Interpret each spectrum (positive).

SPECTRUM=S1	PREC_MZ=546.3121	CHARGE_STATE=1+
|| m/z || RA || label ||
|| 117.0547 || 10000 || C5H9O3+ ||
|| 103.0390 || 5371 || C4H7O3+ ||
|| 546.3077 || 2676 || precursor ||
|| 89.0599 || 1288 || C4H9O2+ ||
|| 161.0809 || 1132 || C7H13O4+ ||
|| 133.0863 || 1128 || C6H13O3+ ||
|| 103.0754 || 814 || C5H11O2+ ||
|| 97.0648 || 692 || C6H9O+ ||
|| 87.0442 || 683 || C4H7O2+ ||
|| 147.0653 || 629 || C6H11O4+ ||
Assignment: C23H48NO13+; most likely C23H44O13 as [M+NH4]+. No structure assigned. Likely class: Carboxylic acids and derivatives. Elutes at 4.9 min.
Ranked candidates for C23H44O13 [M+NH4]+: COC(=O)CCOCCOCCOCCOCCOCCOCCOCCOCCOCC(=O)OC, p=33%; COC(=O)CCOCCOCCOCCOCCOCCOCCOCCOCCOCCC(=O)O, p=9%; COC(=O)COCCOCCOCCOCCOCCOCCOCCOCCOCCOC(C)=O, p=5%; O=CCOCCOCCOCCOCCOCCOCCOCCOCCOCCOCCC(=O)O, p=3%; other, p=50%

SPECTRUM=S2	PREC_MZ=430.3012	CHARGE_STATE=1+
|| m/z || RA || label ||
|| 89.0598 || 10000 || C4H9O2+ ||
|| 133.0860 || 6748 || C6H13O3+ ||
|| 103.0754 || 4346 || C5H11O2+ ||
|| 147.1016 || 3167 || C7H15O3+ ||
|| 413.2747 || 1659 || C19H41O9+ ||
|| 191.1278 || 1434 || C9H19O4+ ||
|| 101.0599 || 924 || C5H9O2+ ||
|| 87.0442 || 789 || C4H7O2+ ||
|| 177.1124 || 740 || C8H17O4+ ||
|| 161.1176 || 685 || C8H17O3+ ||
Assignment: C19H44NO9+; most likely C19H40O9 as [M+NH4]+. No structure assigned. Likely class: Organooxygen compounds. Elutes at 4.9 min.

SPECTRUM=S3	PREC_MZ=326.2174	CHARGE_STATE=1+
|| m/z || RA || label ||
|| 117.0546 || 10000 || C5H9O3+ ||
|| 131.0703 || 2791 || C6H11O3+ ||
|| 103.0754 || 1011 || C5H11O2+ ||
|| 103.0390 || 556 || C4H7O3+ ||
|| 309.1912 || 550 || C14H29O7+ ||
|| 175.0968 || 385 ||  ||
|| 161.1173 || 240 ||  ||
|| 117.0909 || 184 ||  ||
|| 210.0875 || 166 ||  ||
|| 309.1339 || 160 ||  ||
Assignment: C14H32NO7+; most likely C14H28O7 as [M+NH4]+. No structure assigned. Elutes at 4.9 min.

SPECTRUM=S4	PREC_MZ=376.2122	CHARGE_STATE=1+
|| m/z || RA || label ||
|| 376.2117 || 10000 || precursor ||
|| 206.1177 || 1552 || C12H16NO2+ ||
|| 358.2022 || 991 || C21H28NO4+ ||
|| 332.2223 || 510 || C20H30NO3+ ||
|| 107.0856 || 357 || C8H11+ ||
|| 153.0912 || 247 || C9H13O2+ ||
|| 304.1461 || 223 || C21H20O2+• ||
|| 298.1803 || 199 || C19H24NO2+ ||
|| 316.1917 || 196 || C19H26NO3+ ||
|| 93.0699 || 177 || C7H9+ ||
Assignment: Ion formula C21H30NO5+; adduct and structure open. Elutes at 5.0 min.

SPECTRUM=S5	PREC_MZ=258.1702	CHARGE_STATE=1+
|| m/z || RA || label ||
|| 183.1016 || 10000 || C10H15O3+ ||
|| 241.1436 || 2341 || C13H21O4+ ||
|| 123.0804 || 1212 || C8H11O+ ||
|| 181.1223 || 1023 || C11H17O2+ ||
|| 141.0546 || 901 || C7H9O3+ ||
|| 165.0910 || 839 || C10H13O2+ ||
|| 97.0648 || 487 || C6H9O+ ||
|| 139.1118 || 450 || C9H15O+ ||
|| 137.0961 || 422 || C9H13O+ ||
|| 121.1012 || 348 ||  ||
Assignment: Ion formula C13H24NO4+; adduct and structure open. Elutes at 5.0 min.

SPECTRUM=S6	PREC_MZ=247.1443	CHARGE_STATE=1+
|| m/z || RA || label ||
|| 202.1227 || 10000 || C13H16NO+ ||
|| 247.1448 || 6372 || precursor ||
|| 230.1177 || 2886 || C14H16NO2+ ||
|| 174.0915 || 1294 || C11H12NO+ ||
|| 174.1277 || 1100 || C12H16N+ ||
|| 212.1071 || 805 || C14H14NO+ ||
|| 176.1070 || 641 || C11H14NO+ ||
|| 202.0825 || 446 ||  ||
|| 188.1069 || 421 || C12H14NO+ ||
|| 229.1367 || 372 ||  ||
Assignment: Ion formula C14H19N2O2+; adduct and structure open. Elutes at 5.0 min.

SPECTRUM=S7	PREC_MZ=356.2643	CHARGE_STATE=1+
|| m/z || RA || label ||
|| 103.0753 || 10000 || C5H11O2+ ||
|| 89.0598 || 3979 || C4H9O2+ ||
|| 339.2378 || 3374 || C16H35O7+ ||
|| 161.1173 || 2988 || C8H17O3+ ||
|| 117.0910 || 2976 || C6H13O2+ ||
|| 147.1015 || 2656 || C7H15O3+ ||
|| 101.0597 || 1201 || C5H9O2+ ||
|| 205.1434 || 829 ||  ||
|| 175.1329 || 757 || C9H19O3+ ||
|| 223.1541 || 745 || C10H23O5+ ||
Assignment: C16H38NO7+; most likely C16H34O7 as [M+NH4]+. No structure assigned. Likely class: Organooxygen compounds. Elutes at 5.1 min.
Ranked candidates for C16H34O7 [M+NH4]+: OCCCOCCCOCCCOCCCOCCOCCO (in silico), p=7%; CC(O)COC(C)COC(C)COC(C)COCCOCCO, p=4%; other, p=89%

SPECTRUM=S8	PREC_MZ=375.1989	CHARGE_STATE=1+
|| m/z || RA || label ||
|| 375.1991 || 10000 || precursor ||
|| 303.1779 || 8711 || C13H28NaO6+ ||
|| 317.1573 || 1047 || C13H26NaO7+ ||
|| 357.1346 || 102 ||  ||
Assignment: C16H32NaO8+; most likely C16H32O8 as [M+Na]+. No structure assigned. This ion alone may not settle the call. Elutes at 5.1 min.

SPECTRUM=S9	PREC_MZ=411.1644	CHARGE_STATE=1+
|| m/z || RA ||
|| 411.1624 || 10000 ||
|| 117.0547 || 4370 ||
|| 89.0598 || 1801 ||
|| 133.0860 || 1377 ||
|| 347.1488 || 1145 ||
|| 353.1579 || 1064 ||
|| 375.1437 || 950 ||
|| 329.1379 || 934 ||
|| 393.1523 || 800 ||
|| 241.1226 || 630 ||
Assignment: Unknown. Elutes at 5.1 min.

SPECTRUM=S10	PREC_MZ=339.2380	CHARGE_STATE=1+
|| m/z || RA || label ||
|| 103.0754 || 10000 || C5H11O2+ ||
|| 89.0598 || 8838 || C4H9O2+ ||
|| 147.1016 || 5132 || C7H15O3+ ||
|| 101.0598 || 1875 || C5H9O2+ ||
|| 161.1173 || 1693 || C8H17O3+ ||
|| 117.0910 || 1692 || C6H13O2+ ||
|| 275.1278 || 1487 ||  ||
|| 321.1334 || 1477 ||  ||
|| 303.1228 || 1088 ||  ||
|| 293.1383 || 1024 ||  ||
Assignment: C16H35O7+; most likely C16H34O7 as [M+H]+. No structure assigned. Elutes at 5.1 min.

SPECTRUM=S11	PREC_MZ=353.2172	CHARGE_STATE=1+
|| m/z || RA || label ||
|| 117.0547 || 10000 || C5H9O3+ ||
|| 131.0703 || 2712 || C6H11O3+ ||
|| 335.1497 || 1604 ||  ||
|| 103.0754 || 1532 || C5H11O2+ ||
|| 89.0598 || 1514 || C4H9O2+ ||
|| 317.1389 || 1272 ||  ||
|| 289.1441 || 1187 ||  ||
|| 271.1333 || 1066 ||  ||
|| 275.1285 || 823 ||  ||
|| 243.1382 || 781 ||  ||
Assignment: C16H33O8+; most likely C16H32O8 as [M+H]+. No structure assigned. Elutes at 5.2 min.

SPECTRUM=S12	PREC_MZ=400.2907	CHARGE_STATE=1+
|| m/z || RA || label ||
|| 89.0598 || 10000 || C4H9O2+ ||
|| 133.0859 || 7466 || C6H13O3+ ||
|| 103.0754 || 6172 || C5H11O2+ ||
|| 383.2643 || 3386 || C18H39O8+ ||
|| 147.1016 || 3369 || C7H15O3+ ||
|| 117.0547 || 2644 || C5H9O3+ ||
|| 191.1278 || 2491 || C9H19O4+ ||
|| 75.0443 || 2229 || C3H7O2+ ||
|| 117.0910 || 2144 || C6H13O2+ ||
|| 115.0754 || 1832 || C6H11O2+ ||
Assignment: C18H42NO8+; most likely C18H38O8 as [M+NH4]+. No structure assigned. Likely class: Organooxygen compounds. Elutes at 5.2 min.

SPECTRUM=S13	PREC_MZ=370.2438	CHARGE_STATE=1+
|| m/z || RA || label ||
|| 117.0546 || 10000 || C5H9O3+ ||
|| 131.0703 || 2971 || C6H11O3+ ||
|| 89.0598 || 1290 || C4H9O2+ ||
|| 103.0754 || 1282 || C5H11O2+ ||
|| 103.0390 || 813 || C4H7O3+ ||
|| 161.0810 || 650 || C7H13O4+ ||
|| 353.2163 || 626 || C16H33O8+ ||
|| 147.1015 || 491 || C7H15O3+ ||
|| 133.0859 || 473 || C6H13O3+ ||
|| 175.0967 || 431 || C8H15O4+ ||
Assignment: C16H36NO8+; most likely C16H32O8 as [M+NH4]+. No structure assigned. Likely class: Carboxylic acids and derivatives. Elutes at 5.2 min.

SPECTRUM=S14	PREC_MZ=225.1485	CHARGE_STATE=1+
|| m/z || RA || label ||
|| 85.0286 || 10000 || C4H5O2+ ||
|| 207.1380 || 9971 || C13H19O2+ ||
|| 123.1168 || 6274 || C9H15+ ||
|| 99.0441 || 5000 || C5H7O2+ ||
|| 225.1472 || 3340 || precursor ||
|| 207.1021 || 3303 ||  ||
|| 179.1067 || 3220 || C11H15O2+ ||
|| 107.0856 || 2415 || C8H11+ ||
|| 167.1067 || 2365 || C10H15O2+ ||
|| 123.0805 || 2313 || C8H11O+ ||
Assignment: Ion formula C13H21O3+; adduct and structure open. Elutes at 5.2 min.

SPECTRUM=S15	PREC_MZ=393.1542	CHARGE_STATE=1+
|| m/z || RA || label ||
|| 117.0547 || 10000 || C5H9O3+ ||
|| 393.1537 || 7412 || precursor ||
|| 89.0599 || 4683 || C4H9O2+ ||
|| 133.0860 || 3032 || C6H13O3+ ||
|| 375.1438 || 2957 || C20H23O7+ ||
|| 329.1389 || 2898 || C19H21O5+ ||
|| 347.1495 || 2659 || C19H23O6+ ||
|| 301.1434 || 1672 || C18H21O4+ ||
|| 375.1834 || 1459 ||  ||
|| 357.1334 || 1449 || C20H21O6+ ||
Assignment: C20H25O8+; most likely C20H24O8 as [M+H]+. No structure assigned. Elutes at 5.2 min.

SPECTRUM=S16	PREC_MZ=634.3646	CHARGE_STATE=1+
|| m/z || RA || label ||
|| 117.0547 || 10000 || C5H9O3+ ||
|| 103.0391 || 5327 || C4H7O3+ ||
|| 161.0809 || 1188 || C7H13O4+ ||
|| 133.0861 || 1048 || C6H13O3+ ||
|| 89.0599 || 1003 || C4H9O2+ ||
|| 87.0442 || 956 || C4H7O2+ ||
|| 537.3227 || 686 ||  ||
|| 103.0756 || 594 || C5H11O2+ ||
|| 235.1165 || 433 ||  ||
|| 177.1118 || 393 ||  ||
Assignment: C27H56NO15+; most likely C27H52O15 as [M+NH4]+. No structure assigned. Likely class: Carboxylic acids and derivatives. Elutes at 5.3 min.
Ranked candidates for C27H52O15 [M+NH4]+: COC(=O)COCCOCCOCCOCCOCCOCCOCCOCCOCCOCCOCCOC(C)=O, p=17%; COC(=O)CCOCCOCCOCCOCCOCCOCCOCCOCCOCCOCCOCC(=O)OC, p=14%; CCOC(=O)COCCOCCOCCOCCOCCOCCOCCOCCOCCOCCOCC(=O)OC (in silico), p=13%; other, p=56%

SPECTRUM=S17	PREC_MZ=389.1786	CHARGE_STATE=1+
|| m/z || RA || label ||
|| 389.1782 || 10000 || precursor ||
|| 317.1572 || 7593 || C13H26NaO7+ ||
|| 259.1518 || 781 || C11H24NaO5+ ||
|| 331.1729 || 582 || C14H28NaO7+ ||
|| 371.1460 || 113 ||  ||
|| 325.1431 || 78 ||  ||
Assignment: C16H30NaO9+; most likely C16H30O9 as [M+Na]+. No structure assigned. Likely class: Carboxylic acids and derivatives. Elutes at 5.3 min.
Ranked candidates for C16H30O9 [M+Na]+: C=COCCOCCOCCOCCOCCOCCOCC(=O)O, p=15%; other, p=85%

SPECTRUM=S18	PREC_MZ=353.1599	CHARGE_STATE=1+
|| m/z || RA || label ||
|| 353.1586 || 10000 || precursor ||
|| 117.0546 || 8628 || C5H9O3+ ||
|| 103.0390 || 8525 || C4H7O3+ ||
|| 289.1434 || 8267 || C17H21O4+ ||
|| 317.1381 || 7983 || C18H21O5+ ||
|| 335.1492 || 7456 || C18H23O6+ ||
|| 271.1327 || 5762 || C17H19O3+ ||
|| 243.1382 || 5435 || C16H19O2+ ||
|| 307.1541 || 4539 || C17H23O5+ ||
|| 229.1226 || 4382 || C15H17O2+ ||
Assignment: C18H25O7+; most likely C18H24O7 as [M+H]+. No structure assigned. Elutes at 5.3 min.

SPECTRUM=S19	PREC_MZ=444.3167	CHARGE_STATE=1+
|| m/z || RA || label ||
|| 89.0598 || 10000 || C4H9O2+ ||
|| 133.0859 || 6885 || C6H13O3+ ||
|| 103.0754 || 6738 || C5H11O2+ ||
|| 117.0546 || 3333 || C5H9O3+ ||
|| 147.1015 || 3135 || C7H15O3+ ||
|| 191.1277 || 2252 || C9H19O4+ ||
|| 75.0443 || 1948 || C3H7O2+ ||
|| 427.2907 || 1946 || C20H43O9+ ||
|| 115.0754 || 1649 || C6H11O2+ ||
|| 101.0597 || 1628 || C5H9O2+ ||
Assignment: C20H46NO9+; most likely C20H42O9 as [M+NH4]+. No structure assigned. Likely class: Organooxygen compounds. Elutes at 5.4 min.

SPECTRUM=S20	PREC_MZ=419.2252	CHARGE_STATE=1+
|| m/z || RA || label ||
|| 419.2255 || 10000 || precursor ||
|| 347.2042 || 5908 || C15H32NaO7+ ||
|| 361.1825 || 1021 || C15H30NaO8+ ||
|| 361.2209 || 923 || C16H34NaO7+ ||
|| 401.1606 || 191 ||  ||
|| 317.1942 || 155 ||  ||
|| 355.1536 || 131 ||  ||
|| 303.1781 || 116 ||  ||
|| 383.1479 || 101 ||  ||
|| 373.1675 || 99 ||  ||
Assignment: C18H36NaO9+; most likely C18H36O9 as [M+Na]+. No structure assigned. Elutes at 5.4 min.

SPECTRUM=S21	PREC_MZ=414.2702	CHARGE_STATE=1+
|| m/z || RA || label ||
|| 117.0547 || 10000 || C5H9O3+ ||
|| 103.0390 || 3921 || C4H7O3+ ||
|| 103.0754 || 2576 || C5H11O2+ ||
|| 131.0703 || 1936 || C6H11O3+ ||
|| 89.0598 || 1506 || C4H9O2+ ||
|| 101.0598 || 970 || C5H9O2+ ||
|| 161.0811 || 809 || C7H13O4+ ||
|| 161.1173 || 768 || C8H17O3+ ||
|| 147.1017 || 757 || C7H15O3+ ||
|| 379.1390 || 732 ||  ||
Assignment: C18H40NO9+; most likely C18H36O9 as [M+NH4]+. No structure assigned. Elutes at 5.4 min.
Ranked candidates for C18H36O9 [M+NH4]+: COC(=O)COCCOCCOCCOCCOCCOCCOC(C)C, p=19%; CCOCCOCCOCCOCCOCCOCCOCCC(=O)OC, p=8%; other, p=73%

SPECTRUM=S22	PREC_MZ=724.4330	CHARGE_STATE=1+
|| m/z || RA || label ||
|| 117.0547 || 10000 || C5H9O3+ ||
|| 89.0598 || 4131 || C4H9O2+ ||
|| 133.0861 || 2917 || C6H13O3+ ||
|| 161.0808 || 1184 || C7H13O4+ ||
|| 87.0443 || 1004 || C4H7O2+ ||
|| 177.1122 || 651 || C8H17O4+ ||
|| 103.0391 || 276 ||  ||
|| 131.0710 || 273 ||  ||
|| 123.0799 || 197 ||  ||
|| 369.1465 || 186 ||  ||
Assignment: C31H66NO17+; most likely C31H62O17 as [M+NH4]+. No structure assigned. Likely class: Carboxylic acids and derivatives. Elutes at 5.5 min.
Ranked candidates for C31H62O17 [M+NH4]+: COC(=O)COCCOCCOCCOCCOCCOCCOCCOCCOCCOCCOCCOCCOCCOCCO, p=44%; O=C(O)CCOCCOCCOCCOCCOCCOCCOCCOCCOCCOCCOCCOCCOCCOCCO, p=9%; other, p=47%

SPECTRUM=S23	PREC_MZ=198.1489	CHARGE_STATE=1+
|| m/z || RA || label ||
|| 198.1488 || 10000 || precursor ||
|| 180.1383 || 6494 || C11H18NO+ ||
|| 152.1434 || 2019 || C10H18N+ ||
|| 110.0965 || 518 || C7H12N+ ||
|| 109.1011 || 422 || C8H13+ ||
|| 138.0912 || 316 || C8H12NO+ ||
|| 170.1539 || 284 || C10H20NO+ ||
|| 137.0960 || 224 ||  ||
|| 91.0542 || 120 ||  ||
|| 83.0856 || 114 ||  ||
Assignment: Ion formula C11H20NO2+; adduct and structure open. Elutes at 5.5 min.

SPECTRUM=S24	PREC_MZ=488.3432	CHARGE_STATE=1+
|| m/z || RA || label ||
|| 89.0598 || 10000 || C4H9O2+ ||
|| 133.0860 || 5518 || C6H13O3+ ||
|| 103.0754 || 5059 || C5H11O2+ ||
|| 117.0547 || 4607 || C5H9O3+ ||
|| 147.1016 || 3835 || C7H15O3+ ||
|| 101.0598 || 1638 || C5H9O2+ ||
|| 191.1279 || 1570 || C9H19O4+ ||
|| 131.0704 || 1226 || C6H11O3+ ||
|| 75.0443 || 1069 || C3H7O2+ ||
|| 161.1173 || 994 || C8H17O3+ ||
Assignment: C22H50NO10+; most likely C22H46O10 as [M+NH4]+. No structure assigned. Likely class: Organooxygen compounds. Elutes at 5.5 min.

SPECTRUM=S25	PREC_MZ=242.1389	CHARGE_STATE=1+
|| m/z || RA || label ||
|| 179.1066 || 10000 || C11H15O2+ ||
|| 189.0909 || 5889 || C12H13O2+ ||
|| 207.1015 || 5757 || C12H15O3+ ||
|| 161.0961 || 3967 || C11H13O+ ||
|| 165.0910 || 3516 || C10H13O2+ ||
|| 225.1122 || 2830 || C12H17O4+ ||
|| 119.0855 || 1914 || C9H11+ ||
|| 147.0804 || 1477 || C10H11O+ ||
|| 125.0960 || 1205 || C8H13O+ ||
|| 133.1011 || 909 || C10H13+ ||
Assignment: Ion formula C12H20NO4+; adduct and structure open. Elutes at 5.6 min.

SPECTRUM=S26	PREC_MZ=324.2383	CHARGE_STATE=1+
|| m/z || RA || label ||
|| 115.0754 || 10000 || C6H11O2+ ||
|| 97.0649 || 1919 || C6H9O+ ||
|| 117.0910 || 1794 || C6H13O2+ ||
|| 131.0703 || 822 || C6H11O3+ ||
|| 132.0737 || 530 ||  ||
|| 173.1174 || 424 || C9H17O3+ ||
|| 175.1332 || 352 ||  ||
|| 307.1550 || 341 ||  ||
|| 289.1438 || 309 ||  ||
|| 289.2026 || 269 ||  ||
Assignment: C15H34NO6+; most likely C15H30O6 as [M+NH4]+. No structure assigned. Elutes at 5.6 min.

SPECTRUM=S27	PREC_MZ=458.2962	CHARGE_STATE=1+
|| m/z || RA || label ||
|| 117.0547 || 10000 || C5H9O3+ ||
|| 103.0390 || 5430 || C4H7O3+ ||
|| 89.0598 || 2296 || C4H9O2+ ||
|| 103.0754 || 1703 || C5H11O2+ ||
|| 131.0704 || 1694 || C6H11O3+ ||
|| 133.0859 || 1370 || C6H13O3+ ||
|| 101.0597 || 1111 || C5H9O2+ ||
|| 147.1016 || 956 || C7H15O3+ ||
|| 161.0811 || 845 || C7H13O4+ ||
|| 147.0653 || 702 || C6H11O4+ ||
Assignment: C20H44NO10+; most likely C20H40O10 as [M+NH4]+. No structure assigned. Likely class: Carboxylic acids and derivatives. Elutes at 5.6 min.
Ranked candidates for C20H40O10 [M+NH4]+: COC(=O)COCCOCCOCCOCCOCCOCCOCCOC(C)C, p=14%; CCOC(=O)CCOCCOCCOCCOCCOCCOCCOCCOC, p=4%; CCOCCOCCOCCOCCOCCOCCOCCOCCC(=O)OC, p=3%; other, p=79%

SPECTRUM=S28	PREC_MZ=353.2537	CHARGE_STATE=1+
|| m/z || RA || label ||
|| 103.0755 || 10000 || C5H11O2+ ||
|| 117.0911 || 8403 || C6H13O2+ ||
|| 161.1174 || 2800 || C8H17O3+ ||
|| 101.0598 || 1699 || C5H9O2+ ||
|| 175.1330 || 1377 || C9H19O3+ ||
|| 115.0755 || 1274 || C6H11O2+ ||
|| 289.1440 || 1089 ||  ||
|| 131.0704 || 1036 || C6H11O3+ ||
|| 335.1495 || 989 ||  ||
|| 317.1389 || 911 ||  ||
Assignment: C17H37O7+; most likely C17H36O7 as [M+H]+. No structure assigned. Elutes at 5.6 min.

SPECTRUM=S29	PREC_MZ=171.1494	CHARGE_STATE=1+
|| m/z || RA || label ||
|| 171.1493 || 10000 || precursor ||
|| 89.0710 || 7383 || C3H9N2O+ ||
|| 83.0857 || 1254 || C6H11+ ||
|| 111.0805 || 94 ||  ||
Assignment: C9H19N2O+; most likely C9H18N2O as [M+H]+. No structure assigned. Elutes at 5.6 min.

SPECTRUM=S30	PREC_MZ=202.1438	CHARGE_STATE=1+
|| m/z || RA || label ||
|| 170.1177 || 10000 || C9H16NO2+ ||
|| 125.0962 || 4783 || C8H13O+ ||
|| 97.1013 || 3228 || C7H13+ ||
|| 107.0856 || 2815 || C8H11+ ||
|| 135.0805 || 2443 || C9H11O+ ||
|| 153.0911 || 1858 || C9H13O2+ ||
|| 142.1228 || 1379 || C8H16NO+ ||
|| 83.0857 || 1036 || C6H11+ ||
|| 124.1122 || 866 || C8H14N+ ||
|| 152.1071 || 670 || C9H14NO+ ||
Assignment: Ion formula C10H20NO3+; adduct and structure open. Likely class: Fatty Acyls. Elutes at 5.6 min.

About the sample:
Source given for the study: environmental samples
MS platform: Q Exactive
Setting: dark incubation experiment
Extract: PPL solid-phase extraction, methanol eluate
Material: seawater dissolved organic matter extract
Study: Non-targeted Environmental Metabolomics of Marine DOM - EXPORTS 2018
Keywords: Metabolomics, DOM, Marine DOM, Phytoplankton
Repository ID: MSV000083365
